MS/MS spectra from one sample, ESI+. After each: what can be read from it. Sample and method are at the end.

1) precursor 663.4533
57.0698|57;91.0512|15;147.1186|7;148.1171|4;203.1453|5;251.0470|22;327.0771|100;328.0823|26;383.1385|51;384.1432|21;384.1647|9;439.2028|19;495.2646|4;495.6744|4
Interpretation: Likely formula C42H63O4P ([M+H]+, ion C42H64O4P+). Class: Organic phosphoric acids and derivatives. (p = 0.96). Retention 11.9 min.
Peak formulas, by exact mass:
439.2028 C26H32O4P+
383.1385 C22H24O4P+
327.0771 C18H16O4P+
57.0698 C4H9+
Chance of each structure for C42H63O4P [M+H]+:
Tris(2,4-di-tert-butylphenyl)phosphate, CC(C)(C)c1ccc(OP(=O)(Oc2ccc(C(C)(C)C)cc2C(C)(C)C)Oc2ccc(C(C)(C)C)cc2C(C)(C)C)c(C(C)(C)C)c1: 47%
tris[2-(2,4,4-trimethylpentan-2-yl)phenyl] phosphate, CC(C)(C)CC(C)(C)c1ccccc1OP(=O)(Oc1ccccc1C(C)(C)CC(C)(C)C)Oc1ccccc1C(C)(C)CC(C)(C)C: 5%
something else: 48%

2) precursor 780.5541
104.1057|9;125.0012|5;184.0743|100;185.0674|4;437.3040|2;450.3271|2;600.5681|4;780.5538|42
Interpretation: Likely formula C44H78NO8P ([M+H]+, ion C44H79NO8P+). Class: Glycerophospholipids. (p = 0.98). Retention 11.9 min.
Peak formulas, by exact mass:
780.5538 precursor
600.5681 C40H74NO2+
104.1057 C5H14NO+

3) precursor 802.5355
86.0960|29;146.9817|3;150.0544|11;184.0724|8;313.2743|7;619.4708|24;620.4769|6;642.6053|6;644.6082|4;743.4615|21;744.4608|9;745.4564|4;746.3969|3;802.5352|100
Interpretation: Likely formula C44H78NO8P ([M+Na]+, ion C44H78NNaO8P+). Class: Glycerophospholipids. (p = 0.92). Retention 11.9 min.
Peak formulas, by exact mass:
802.5352 precursor
743.4615 C41H69NaO8P+ (loss of C3H9N)
313.2743 C19H37O3+
150.0544 C8H8NO2+
146.9817 C2H5NaO4P+
86.0960 C5H12N+

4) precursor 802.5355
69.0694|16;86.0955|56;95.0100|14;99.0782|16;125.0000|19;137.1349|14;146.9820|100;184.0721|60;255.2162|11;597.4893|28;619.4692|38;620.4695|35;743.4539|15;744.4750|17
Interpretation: Likely formula C44H78NO8P ([M+Na]+, ion C44H78NNaO8P+). Class: Glycerophospholipids. (p = 0.91). Retention 11.9 min.
Peak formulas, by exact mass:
146.9820 C2H5NaO4P+
95.0100 C3H4NaO2+
86.0955 C5H12N+
69.0694 C5H9+

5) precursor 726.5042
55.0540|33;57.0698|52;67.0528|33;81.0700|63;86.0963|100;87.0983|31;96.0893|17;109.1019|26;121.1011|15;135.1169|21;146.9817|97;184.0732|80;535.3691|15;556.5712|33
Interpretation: Likely formula C38H74NO8P ([M+Na]+, ion C38H74NNaO8P+). Class: Glycerophospholipids. (p = 0.99). Retention 11.8 min.
Peak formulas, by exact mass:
535.3691 C26H57NaO7P+
146.9817 C2H5NaO4P+
135.1169 C10H15+
121.1011 C9H13+
86.0963 C5H12N+
81.0700 C6H9+
57.0698 C4H9+
55.0540 C4H7+

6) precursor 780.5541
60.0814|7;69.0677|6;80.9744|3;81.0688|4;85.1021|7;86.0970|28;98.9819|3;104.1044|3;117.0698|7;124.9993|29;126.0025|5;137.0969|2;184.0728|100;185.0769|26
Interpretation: [M+H]+ of PC 36:5, C44H78NO8P (rule-based lipid annotation). Retention 11.9 min.
Peak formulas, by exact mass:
124.9993 C2H6O4P+
117.0698 C9H9+
86.0970 C5H12N+
60.0814 C3H10N+

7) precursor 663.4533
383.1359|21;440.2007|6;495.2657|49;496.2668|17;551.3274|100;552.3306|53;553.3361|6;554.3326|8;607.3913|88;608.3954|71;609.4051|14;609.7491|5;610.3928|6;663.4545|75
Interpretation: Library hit: Tris(2,4-di-tert-butylphenyl)phosphate; C42H63O4P; [M+H]+; CC(C)(C)c1ccc(OP(=O)(Oc2ccc(C(C)(C)C)cc2C(C)(C)C)Oc2ccc(C(C)(C)C)cc2C(C)(C)C)c(C(C)(C)C)c1. Retention 11.9 min.
Peak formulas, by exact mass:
663.4545 precursor
608.3954 C38H57O4P+•
607.3913 C38H56O4P+ (loss of C4H8)
551.3274 C34H48O4P+
495.2657 C30H40O4P+

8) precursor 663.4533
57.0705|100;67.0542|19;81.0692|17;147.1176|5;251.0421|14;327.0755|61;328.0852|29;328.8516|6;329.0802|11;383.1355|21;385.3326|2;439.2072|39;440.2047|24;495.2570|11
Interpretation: Likely formula C42H63O4P ([M+H]+, ion C42H64O4P+). Class: Organic phosphoric acids and derivatives. (p = 0.93). Retention 12.0 min.
Peak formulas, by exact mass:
328.0852 C18H17O4P+•
327.0755 C18H16O4P+
81.0692 C6H9+
67.0542 C5H7+
57.0705 C4H9+
Chance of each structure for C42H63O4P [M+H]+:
Tris(2,4-di-tert-butylphenyl)phosphate, CC(C)(C)c1ccc(OP(=O)(Oc2ccc(C(C)(C)C)cc2C(C)(C)C)Oc2ccc(C(C)(C)C)cc2C(C)(C)C)c(C(C)(C)C)c1: 45%
tris[2-(2,4,4-trimethylpentan-2-yl)phenyl] phosphate, CC(C)(C)CC(C)(C)c1ccccc1OP(=O)(Oc1ccccc1C(C)(C)CC(C)(C)C)Oc1ccccc1C(C)(C)CC(C)(C)C: 5%
something else: 50%

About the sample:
Organism or sample type: Tunicata
Instrument: 6545 Q-TOF LC/MS
Preparation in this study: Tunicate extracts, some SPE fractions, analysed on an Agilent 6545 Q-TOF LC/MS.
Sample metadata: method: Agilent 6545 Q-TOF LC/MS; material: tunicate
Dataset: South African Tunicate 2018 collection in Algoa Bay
